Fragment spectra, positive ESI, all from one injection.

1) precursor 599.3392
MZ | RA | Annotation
70.066 | 100 | C4H8N+
72.082 | 17 | C4H10N+
81.034 | 8 | C5H5O+
84.045 | 38 | C4H6NO+
84.081 | 10 | C5H10N+
86.097 | 67 | C5H12N+
97.029 | 8 | C5H5O2+
101.072 | 89 | C4H9N2O+
102.055 | 15 | C4H8NO2+
110.072 | 22 | C5H8N3+
116.071 | 14 | C5H10NO2+
147.077 | 11 | C5H11N2O3+
148.061 | 22 | C5H10NO4+
156.077 | 13 | C6H10N3O2+
162.103 | 8 | C9H12N3+
181.097 | 14 | 
199.181 | 57 | C11H23N2O+
209.093 | 21 | C10H13N2O3+
213.124 | 9 | C10H17N2O3+
214.108 | 9 | C10H16NO4+
215.139 | 10 | 
227.103 | 10 | C10H15N2O4+
227.175 | 30 | 
242.150 | 10 | C11H20N3O3+
244.131 | 28 | C10H18N3O4+
245.114 | 96 | C10H17N2O5+
355.161 | 27 | 
581.249 | 18 | 
Best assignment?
C27H47N6O9+; most likely C27H46N6O9 as [M+H]+. No structure assigned. (p = 1.00). tR 6.6 min.

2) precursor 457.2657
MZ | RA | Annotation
70.066 | 62 | C4H8N+
72.082 | 17 | C4H10N+
81.034 | 4 | 
84.045 | 5 | C4H6NO+
86.097 | 29 | C5H12N+
96.045 | 4 | 
110.072 | 7 | C5H8N3+
116.071 | 5 | C5H10NO2+
118.087 | 5 | C5H12NO2+
136.076 | 6 | C8H10NO+
147.044 | 11 | C9H7O2+
169.134 | 6 | C9H17N2O+
170.137 | 4 | 
183.113 | 20 | C9H15N2O2+
185.166 | 13 | C10H21N2O+
197.129 | 7 | C10H17N2O2+
198.131 | 4 | 
201.123 | 4 | C9H17N2O3+
211.108 | 5 | C10H15N2O3+
216.102 | 4 | 
229.119 | 16 | C10H17N2O4+
245.114 | 100 | C10H17N2O5+
248.151 | 5 | C11H22NO5+
273.166 | 4 | 
295.168 | 4 | 
373.177 | 32 | 
403.190 | 5 | 
421.197 | 4 | 
What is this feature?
C21H37N4O7+; most likely C21H36N4O7 as [M+H]+. No structure assigned. (p = 0.98). tR 6.6 min.

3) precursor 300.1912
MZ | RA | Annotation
70.066 | 100 | C4H8N+
72.082 | 10 | C4H10N+
84.081 | 8 | C5H10N+
86.097 | 24 | C5H12N+
116.071 | 29 | C5H10NO2+ (C9H16N2O2 lost)
129.103 | 18 | C6H13N2O+ (C8H13NO3 lost)
141.103 | 26 | C7H13N2O+ (C7H13NO3 lost)
142.087 | 32 | C7H12NO2+ (C7H14N2O2 lost)
144.102 | 53 | C7H14NO2+ (C7H12N2O2 lost)
157.134 | 19 | C8H17N2O+ (C6H9NO3 lost)
158.118 | 15 | C8H16NO2+ (C6H10N2O2 lost)
165.103 | 20 | C9H13N2O+ (C5H13NO3 lost)
169.098 | 20 | C8H13N2O2+ (C6H13NO2 lost)
183.150 | 41 | C10H19N2O+ (C4H7NO3 lost)
197.165 | 16 | C11H21N2O+ (C3H5NO3 lost)
203.139 | 8 | C9H19N2O3+ (C5H7NO lost)
209.165 | 16 | C12H21N2O+ (C2H5NO3 lost)
211.144 | 8 | C11H19N2O2+ (C3H7NO2 lost)
213.123 | 24 | 
214.127 | 50 | 
229.155 | 23 | C11H21N2O3+ (C3H5NO lost)
237.160 | 36 | C13H21N2O2+ (CH5NO2 lost)
246.133 | 11 | 
254.187 | 66 | C13H24N3O2+ (CH2O2 lost)
264.144 | 8 | 
282.154 | 12 | 
283.166 | 64 | C14H23N2O4+ (NH3 lost)
300.195 | 40 | precursor
Identity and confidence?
C14H26N3O4+; most likely C14H25N3O4 as [M+H]+. No structure assigned. (p = 0.95). tR 6.6 min.

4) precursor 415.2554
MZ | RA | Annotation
70.066 | 100 | C4H8N+
72.082 | 38 | C4H10N+
84.045 | 6 | C4H6NO+
84.081 | 6 | C5H10N+
86.097 | 35 | C5H12N+
102.056 | 6 | C4H8NO2+
110.072 | 7 | C5H8N3+
116.071 | 27 | C5H10NO2+
128.071 | 8 | C6H10NO2+
129.103 | 6 | C6H13N2O+
144.102 | 44 | C7H14NO2+
169.134 | 44 | C9H17N2O+
173.093 | 14 | C7H13N2O3+
183.150 | 87 | C10H19N2O+
185.165 | 8 | C10H21N2O+
187.108 | 6 | C8H15N2O3+
197.129 | 42 | C10H17N2O2+
201.088 | 10 | C8H13N2O4+
205.120 | 6 | C8H17N2O4+
211.145 | 55 | C11H19N2O2+
213.160 | 9 | C11H21N2O2+
219.135 | 7 | C9H19N2O4+ (C10H16N2O2 lost)
229.119 | 8 | C10H17N2O4+ (C9H18N2O2 lost)
236.128 | 7 | C13H18NO3+ (C6H17N3O3 lost)
245.113 | 8 | 
254.139 | 17 | C13H20NO4+ (C6H15N3O2 lost)
290.104 | 9 | 
310.214 | 6 | C16H28N3O3+ (C3H7NO3 lost)
What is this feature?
C19H35N4O6+; most likely C19H34N4O6 as [M+H]+. No structure assigned. Likely class: Polypeptides. (p = 0.96). tR 6.6 min.

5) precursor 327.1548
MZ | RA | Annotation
70.066 | 30 | C4H8N+
72.082 | 10 | C4H10N+
81.034 | 9 | C5H5O+
86.097 | 20 | C5H12N+
97.029 | 15 | C5H5O2+
147.092 | 42 | C9H11N2+ (C6H12O6 lost)
165.103 | 78 | C9H13N2O+ (C6H10O5 lost)
166.087 | 9 | C9H12NO2+ (C6H11NO4 lost)
177.103 | 24 | C10H13N2O+ (C5H10O5 lost)
182.082 | 31 | C9H12NO3+ (C6H11NO3 lost)
183.113 | 53 | C9H15N2O2+ (C6H8O4 lost)
183.150 | 12 | C10H19N2O+ (C5H4O5 lost)
195.113 | 33 | C10H15N2O2+ (C5H8O4 lost)
213.103 | 10 | C13H13N2O+ (C2H10O5 lost)
213.124 | 13 | C10H17N2O3+ (C5H6O3 lost)
231.114 | 40 | C13H15N2O2+ (C2H8O4 lost)
243.113 | 13 | C14H15N2O2+ (CH8O4 lost)
261.124 | 87 | C14H17N2O3+ (CH6O3 lost)
263.140 | 9 | C14H19N2O3+ (CH2O2 + H2O lost)
268.166 | 14 | 
269.150 | 91 | C13H21N2O4+ (C2H2O2 lost)
273.124 | 28 | C15H17N2O3+ (3 H2O lost)
279.135 | 72 | C14H19N2O4+ (CH4O2 lost)
281.151 | 13 | C14H21N2O4+ (CH2O2 lost)
291.135 | 28 | C15H19N2O4+ (2 H2O lost)
309.146 | 88 | C15H21N2O5+ (H2O lost)
311.172 | 19 | 
327.156 | 100 | precursor
Identity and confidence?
Composition C15H23N2O6+; not identified further. (p = 1.00). tR 6.6 min.

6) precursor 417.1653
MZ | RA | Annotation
70.066 | 16 | C4H8N+
72.082 | 15 | C4H10N+
81.034 | 5 | C5H5O+
85.029 | 11 | C4H5O2+
86.097 | 27 | C5H12N+
97.029 | 8 | C5H5O2+
109.029 | 11 | C6H5O2+
116.071 | 6 | C5H10NO2+
127.040 | 13 | C6H7O3+
144.102 | 17 | C7H14NO2+
145.106 | 7 | 
153.103 | 9 | C8H13N2O+
171.113 | 6 | C8H15N2O2+
177.103 | 6 | C10H13N2O+
195.113 | 7 | C10H15N2O2+
208.097 | 6 | C11H14NO3+
213.124 | 35 | C10H17N2O3+
215.139 | 8 | C10H19N2O3+
243.135 | 7 | C11H19N2O4+ (C10H6O3 lost)
255.139 | 6 | C17H19O2+ (C4H6N2O5 lost)
338.127 | 4 | 
339.134 | 8 | C19H19N2O4+ (C2H6O3 lost)
351.134 | 9 | C20H19N2O4+ (CH6O3 lost)
353.149 | 6 | C17H23NO7+•
369.145 | 42 | C20H21N2O5+ (CH4O2 lost)
381.145 | 18 | C21H21N2O5+ (2 H2O lost)
399.157 | 46 | C21H23N2O6+ (H2O lost)
417.168 | 100 | precursor
What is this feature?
C21H25N2O7+ fits the precursor and fragments; [M+H]+ of C21H24N2O7. Structure not assigned. tR 6.6 min.

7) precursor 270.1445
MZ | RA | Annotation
70.066 | 22 | C4H8N+
72.082 | 20 | C4H10N+ (C8H10N2O4 lost)
81.034 | 10 | C5H5O+ (C7H15N3O3 lost)
84.045 | 15 | C4H6NO+ (C8H14N2O3 lost)
86.097 | 11 | C5H12N+ (C7H8N2O4 lost)
103.040 | 8 | C4H7O3+ (C8H13N3O lost)
108.045 | 11 | C6H6NO+ (C6H14N2O3 lost)
118.087 | 23 | C5H12NO2+ (C7H8N2O2 lost)
135.092 | 9 | C8H11N2+ (C4H9NO4 lost)
139.087 | 10 | C7H11N2O+ (C5H9NO3 lost)
147.092 | 18 | C9H11N2+ (C3H9NO4 lost)
149.071 | 11 | C8H9N2O+ (C4H11NO3 lost)
151.087 | 100 | C8H11N2O+ (C4H9NO3 lost)
154.087 | 10 | C8H12NO2+ (C4H8N2O2 lost)
165.103 | 16 | C9H13N2O+ (C3H7NO3 lost)
173.092 | 21 | C7H13N2O3+ (C5H7NO lost)
175.087 | 29 | C10H11N2O+ (C2H9NO3 lost)
181.098 | 7 | C9H13N2O2+ (C3H7NO2 lost)
183.114 | 55 | C9H15N2O2+ (C3H5NO2 lost)
193.098 | 89 | C10H13N2O2+ (C2H7NO2 lost)
211.108 | 39 | C10H15N2O3+ (C2H5NO lost)
224.092 | 9 | C11H14NO4+ (CH6N2 lost)
225.124 | 8 | C11H17N2O3+ (CH3NO lost)
229.119 | 20 | C10H17N2O4+ (C2H3N lost)
252.087 | 12 | 
252.125 | 7 | 
253.119 | 38 | C12H17N2O4+ (NH3 lost)
270.144 | 20 | precursor
Which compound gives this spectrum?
Composition C12H20N3O4+; not identified further. (p = 0.95). tR 6.6 min.

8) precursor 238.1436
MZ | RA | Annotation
70.066 | 19 | C4H8N+ (C9H12O3 lost)
74.061 | 32 | C3H8NO+ (C10H12O2 lost)
88.076 | 13 | C4H10NO+ (C9H10O2 lost)
98.061 | 20 | C5H8NO+ (C8H12O2 lost)
109.029 | 11 | C6H5O2+ (C7H15NO lost)
116.071 | 35 | C5H10NO2+ (C8H10O lost)
120.081 | 18 | C8H10N+ (C5H10O3 lost)
121.085 | 13 | 
123.081 | 11 | C8H11O+ (C5H9NO2 lost)
138.055 | 15 | C7H8NO2+ (C6H12O lost)
164.107 | 15 | C10H14NO+ (C3H6O2 lost)
166.087 | 23 | C9H12NO2+ (C4H8O lost)
167.090 | 30 | 
174.128 | 13 | C12H16N+ (CH2O2 + H2O lost)
178.087 | 12 | C10H12NO2+ (C3H8O lost)
192.068 | 21 | 
192.103 | 56 | C11H14NO2+ (C2H6O lost)
192.138 | 18 | 
193.098 | 14 | 
194.118 | 28 | C11H16NO2+ (C2H4O lost)
210.132 | 23 | 
215.013 | 22 | 
220.061 | 19 | 
220.097 | 19 | 
220.133 | 18 | C13H18NO2+ (H2O lost)
221.129 | 18 | 
233.024 | 12 | 
238.144 | 100 | precursor
Identity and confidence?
C13H20NO3+; most likely C13H19NO3 as [M+H]+. No structure assigned. Likely class: Carboxylic acids and derivatives. (p = 0.93). tR 6.6 min.
Candidates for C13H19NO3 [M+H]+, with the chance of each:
  3-hydroxy-2-(3-phenylpropylamino)butanoic acid, CC(O)C(NCCCc1ccccc1)C(=O)O 0.16
  not listed 0.84

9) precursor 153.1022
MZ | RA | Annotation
110.084 | 1 | 
118.066 | 1 | C8H8N+ (H2O + NH3 lost)
119.073 | 1 | 
123.092 | 15 | C7H11N2+ (CH2O lost)
135.092 | 16 | C8H11N2+ (H2O lost)
153.102 | 100 | precursor
Identity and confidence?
Composition C8H13N2O+; not identified further. (p = 1.00). tR 6.6 min.

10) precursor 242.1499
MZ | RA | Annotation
72.082 | 7 | C4H10N+ (C7H10N2O3 lost)
84.045 | 21 | C4H6NO+ (C7H14N2O2 lost)
84.081 | 7 | C5H10N+ (C6H10N2O3 lost)
86.097 | 66 | C5H12N+ (C6H8N2O3 lost)
97.029 | 11 | C5H5O2+ (C6H15N3O lost)
98.061 | 19 | C5H8NO+ (C6H12N2O2 lost)
110.061 | 12 | C6H8NO+ (C5H12N2O2 lost)
121.065 | 30 | C8H9O+ (C3H11N3O2 lost)
122.060 | 10 | C7H8NO+ (C4H12N2O2 lost)
123.092 | 7 | C7H11N2+ (C4H9NO3 lost)
126.055 | 37 | C6H8NO2+ (C5H12N2O lost)
129.066 | 12 | C5H9N2O2+ (C6H11NO lost)
132.102 | 5 | C6H14NO2+ (C5H6N2O lost)
134.060 | 17 | C8H8NO+ (C3H12N2O2 lost)
141.066 | 8 | C6H9N2O2+ (C5H11NO lost)
142.050 | 12 | C6H8NO3+ (C5H12N2 lost)
160.076 | 6 | C10H10NO+ (CH10N2O2 lost)
164.071 | 25 | C9H10NO2+ (C2H10N2O lost)
178.087 | 7 | C10H12NO2+ (CH8N2O lost)
188.071 | 6 | 
194.081 | 10 | 
196.097 | 8 | 
197.129 | 100 | C10H17N2O2+ (CH3NO lost)
206.082 | 18 | 
215.082 | 39 | 
224.092 | 26 | 
225.068 | 10 | 
225.124 | 70 | C11H17N2O3+ (NH3 lost)
Which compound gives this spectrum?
Composition C11H20N3O3+; not identified further. Likely class: Carboxylic acids and derivatives. (p = 0.97). tR 6.6 min.

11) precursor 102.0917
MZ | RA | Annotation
53.003 | 1 | 
56.050 | 1 | C3H6N+ (C2H6O lost)
56.966 | 7 | 
57.034 | 1 | 
57.071 | 30 | C4H9+ (CH3NO lost)
60.045 | 22 | C2H6NO+ (C3H6 lost)
61.008 | 1 | 
61.029 | 1 | 
70.013 | 3 | 
79.019 | 2 | 
84.045 | 1 | 
84.081 | 3 | C5H10N+ (H2O lost)
85.029 | 3 | 
85.065 | 5 | C5H9O+ (NH3 lost)
86.061 | 1 | 
102.092 | 100 | precursor
Identity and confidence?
Composition C5H12NO+; not identified further. (p = 1.00). tR 6.6 min.

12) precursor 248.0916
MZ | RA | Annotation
70.066 | 2 | 
81.034 | 14 | C5H5O+ (C8H9NO3 lost)
86.097 | 6 | 
111.045 | 5 | C6H7O2+ (C7H7NO2 lost)
124.040 | 9 | C6H6NO2+ (C7H8O2 lost)
156.077 | 4 | 
202.087 | 21 | C12H12NO2+ (CH2O2 lost)
220.097 | 100 | C12H14NO3+ (CO lost)
221.101 | 4 | 
230.081 | 4 | 
248.092 | 89 | precursor
What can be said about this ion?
Composition C13H14NO4+; not identified further. (p = 1.00). tR 6.6 min.

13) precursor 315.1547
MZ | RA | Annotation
57.034 | 5 | C3H5O+
73.029 | 13 | C3H5O2+
86.097 | 2 | 
97.029 | 7 | C5H5O2+
115.039 | 2 | 
135.092 | 2 | 
165.103 | 15 | C9H13N2O+ (C5H10O5 lost)
171.113 | 16 | C8H15N2O2+ (C6H8O4 lost)
183.113 | 100 | C9H15N2O2+ (C5H8O4 lost)
184.117 | 4 | 
255.150 | 11 | 
269.114 | 4 | C12H17N2O5+ (C2H6O lost)
269.150 | 4 | C13H21N2O4+ (CH2O2 lost)
273.160 | 8 | 
279.135 | 12 | C14H19N2O4+ (2 H2O lost)
297.109 | 3 | 
297.146 | 4 | 
315.159 | 5 | precursor
What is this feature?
C14H23N2O6+; most likely C14H22N2O6 as [M+H]+. No structure assigned. (p = 0.94). tR 6.6 min.

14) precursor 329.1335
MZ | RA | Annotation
70.066 | 26 | C4H8N+
85.029 | 16 | C4H5O2+
86.097 | 32 | C5H12N+
106.051 | 25 | C3H8NO3+
122.061 | 18 | C7H8NO+
135.092 | 12 | C8H11N2+ (C6H10O7 lost)
150.019 | 75 | C7H4NO3+ (C7H17NO4 lost)
154.087 | 23 | C8H12NO2+ (C6H9NO5 lost)
170.082 | 17 | C8H12NO3+ (C6H9NO4 lost)
177.103 | 85 | C10H13N2O+ (C4H8O6 lost)
183.113 | 39 | C9H15N2O2+ (C5H6O5 lost)
183.150 | 12 | C10H19N2O+ (C4H2O6 lost)
192.066 | 29 | C10H10NO3+ (C4H11NO4 lost)
195.113 | 80 | C10H15N2O2+ (C4H6O5 lost)
197.093 | 13 | C9H13N2O3+ (C5H8O4 lost)
197.129 | 34 | C10H17N2O2+ (C4H4O5 lost)
209.093 | 14 | C10H13N2O3+ (C4H8O4 lost)
211.108 | 12 | C10H15N2O3+ (C4H6O4 lost)
212.129 | 12 | C11H18NO3+ (C3H3NO4 lost)
213.124 | 28 | C10H17N2O3+ (C4H4O4 lost)
223.108 | 26 | C11H15N2O3+ (C3H6O4 lost)
235.145 | 29 | 
269.114 | 75 | C12H17N2O5+ (C2H4O2 lost)
270.153 | 16 | 
281.150 | 50 | 
311.125 | 100 | C14H19N2O6+ (H2O lost)
311.161 | 16 | 
329.136 | 52 | precursor
What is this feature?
Level 4: C14H20N2O7 | [M+H]+. tR 6.6 min.

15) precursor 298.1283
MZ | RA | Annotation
70.066 | 19 | C4H8N+
72.082 | 12 | C4H10N+
81.034 | 4 | C5H5O+
84.045 | 7 | C4H6NO+
84.081 | 5 | C5H10N+
86.097 | 16 | C5H12N+
96.045 | 5 | C5H6NO+
97.029 | 5 | C5H5O2+
110.072 | 7 | 
116.071 | 5 | C5H10NO2+ (C9H10O4 lost)
130.050 | 4 | C5H8NO3+ (C9H12O3 lost)
138.056 | 10 | C7H8NO2+ (C7H12O4 lost)
138.091 | 4 | C8H12NO+ (C6H8O5 lost)
167.045 | 4 | 
167.118 | 5 | 
181.097 | 3 | 
184.061 | 8 | C8H10NO4+ (C6H10O2 lost)
220.096 | 4 | 
234.077 | 6 | C12H12NO4+ (C2H8O2 lost)
238.107 | 8 | 
252.123 | 9 | 
252.159 | 5 | 
253.120 | 4 | 
261.100 | 4 | C14H15NO4+•
262.108 | 5 | C14H16NO4+ (2 H2O lost)
280.083 | 4 | 
280.119 | 22 | C14H18NO5+ (H2O lost)
298.129 | 100 | precursor
Which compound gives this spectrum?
Tentative composition C14H20NO6+. (p = 0.89). tR 6.6 min.

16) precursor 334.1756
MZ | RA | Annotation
70.066 | 24 | C4H8N+
72.081 | 7 | C4H10N+
81.034 | 7 | C5H5O+
84.045 | 7 | C4H6NO+
84.081 | 20 | C5H10N+
86.097 | 13 | C5H12N+
98.061 | 8 | C5H8NO+
110.072 | 9 | C5H8N3+
129.103 | 16 | C6H13N2O+
132.081 | 8 | C9H10N+
134.097 | 7 | C9H12N+
135.100 | 7 | 
141.103 | 9 | C7H13N2O+ (C10H11NO3 lost)
144.102 | 15 | C7H14NO2+ (C10H10N2O2 lost)
156.077 | 8 | C6H10N3O2+ (C11H14O2 lost)
178.087 | 33 | C10H12NO2+ (C7H12N2O2 lost)
187.087 | 13 | C11H11N2O+ (C6H13NO3 lost)
208.096 | 10 | 
271.145 | 54 | C16H19N2O2+ (CH5NO2 lost)
274.072 | 24 | 
288.084 | 7 | 
288.171 | 10 | C16H22N3O2+ (CH2O2 lost)
289.119 | 8 | C15H17N2O4+ (C2H7N lost)
289.156 | 10 | C16H21N2O3+ (CH3NO lost)
316.082 | 16 | 
316.125 | 12 | 
317.151 | 100 | C17H21N2O4+ (NH3 lost)
334.176 | 89 | precursor
What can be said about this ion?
Tentative composition C17H24N3O4+. (p = 0.84). tR 6.6 min.

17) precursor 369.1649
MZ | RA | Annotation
70.066 | 50 | C4H8N+
72.082 | 15 | C4H10N+
81.034 | 22 | C5H5O+
86.097 | 24 | C5H12N+
97.029 | 33 | C5H5O2+
120.081 | 17 | C8H10N+
127.039 | 14 | C6H7O3+
134.097 | 81 | C9H12N+
144.102 | 18 | C7H14NO2+
161.108 | 58 | C10H13N2+
162.090 | 20 | 
166.087 | 19 | C9H12NO2+
178.087 | 18 | C10H12NO2+ (C7H13NO5 lost)
225.123 | 14 | 
241.134 | 18 | C15H17N2O+ (C2H8O6 lost)
243.150 | 16 | C15H19N2O+ (C2H6O6 lost)
244.098 | 21 | C14H14NO3+ (C3H11NO4 lost)
269.129 | 27 | C16H17N2O2+ (CH8O5 lost)
274.108 | 14 | C15H16NO4+ (C2H9NO3 lost)
281.064 | 24 | 
287.140 | 27 | C16H19N2O3+ (CH6O4 lost)
303.135 | 100 | C16H19N2O4+ (CH6O3 lost)
305.152 | 20 | C16H21N2O4+ (CH2O2 + H2O lost)
306.134 | 30 | 
315.136 | 17 | C17H19N2O4+ (3 H2O lost)
333.149 | 26 | 
351.152 | 19 | 
352.141 | 26 | C17H22NO7+ (NH3 lost)
What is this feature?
Tentative composition C17H25N2O7+. Another ion of the same compound would help confirm this. (p = 0.61). tR 6.6 min.

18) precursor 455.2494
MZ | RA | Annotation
70.066 | 50 | C4H8N+
72.082 | 7 | C4H10N+
84.045 | 2 | 
86.097 | 5 | C5H12N+
102.056 | 2 | 
110.072 | 4 | 
116.071 | 4 | C5H10NO2+
148.061 | 3 | 
156.077 | 2 | 
183.150 | 22 | C10H19N2O+
211.145 | 7 | C11H19N2O2+
213.124 | 6 | C10H17N2O3+
227.103 | 2 | 
245.114 | 100 | C10H17N2O5+
358.200 | 2 | 
437.202 | 2 | 
Which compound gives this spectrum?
Composition C21H35N4O7+; not identified further. Likely class: Polypeptides. (p = 1.00). tR 6.6 min.

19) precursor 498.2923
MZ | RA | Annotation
70.066 | 30 | C4H8N+
72.082 | 6 | C4H10N+
84.045 | 2 | 
86.097 | 4 | C5H12N+
110.072 | 5 | C5H8N3+
116.071 | 5 | C5H10NO2+
156.078 | 5 | C6H10N3O2+
169.134 | 32 | C9H17N2O+
185.092 | 2 | 
197.129 | 100 | C10H17N2O2+
203.103 | 44 | C8H15N2O4+
213.124 | 6 | C10H17N2O3+
296.198 | 14 | C15H26N3O3+
302.172 | 6 | C13H24N3O5+ (C10H16N2O2 lost)
480.204 | 3 | 
Best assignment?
C23H40N5O7+; most likely C23H39N5O7 as [M+H]+. No structure assigned. Likely class: Polypeptides. (p = 0.99). tR 6.6 min.

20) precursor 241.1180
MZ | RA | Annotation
70.066 | 2 | C4H8N+ (C7H9NO4 lost)
72.082 | 2 | C4H10N+ (C7H7NO4 lost)
84.045 | 7 | C4H6NO+ (C7H11NO3 lost)
84.081 | 2 | C5H10N+ (C6H7NO4 lost)
86.097 | 5 | C5H12N+ (C6H5NO4 lost)
98.061 | 3 | C5H8NO+ (C6H9NO3 lost)
126.056 | 6 | C6H8NO2+ (C5H9NO2 lost)
129.103 | 2 | C6H13N2O+ (C5H4O3 lost)
130.050 | 2 | C5H8NO3+ (C6H9NO lost)
130.087 | 4 | C6H12NO2+ (C5H5NO2 lost)
133.032 | 3 | 
134.061 | 2 | C8H8NO+ (C3H9NO3 lost)
154.042 | 40 | C11H6O+•
163.087 | 7 | C9H11N2O+ (C2H6O3 lost)
163.123 | 2 | C10H15N2+ (CH2O4 lost)
164.071 | 3 | C9H10NO2+ (C2H7NO2 lost)
181.098 | 15 | C9H13N2O2+ (C2H4O2 lost)
181.134 | 3 | 
195.084 | 3 | 
195.113 | 4 | C10H15N2O2+ (CH2O2 lost)
197.129 | 5 | C10H17N2O2+ (CO2 lost)
200.048 | 12 | 
205.098 | 4 | C11H13N2O2+ (2 H2O lost)
223.108 | 13 | C11H15N2O3+ (H2O lost)
223.144 | 3 | 
224.091 | 3 | 
225.124 | 3 | 
241.119 | 100 | precursor
Identity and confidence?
Composition C11H17N2O4+; not identified further. (p = 0.98). tR 6.6 min.

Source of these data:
Source given for the study: cereal vinegar sediment (food)
MS platform: Q Exactive HF-X
Method: positive mode, HSS T3, Q Exactive HF-X
Extract: 80% methanol
Material: cereal vinegar sediment
Title: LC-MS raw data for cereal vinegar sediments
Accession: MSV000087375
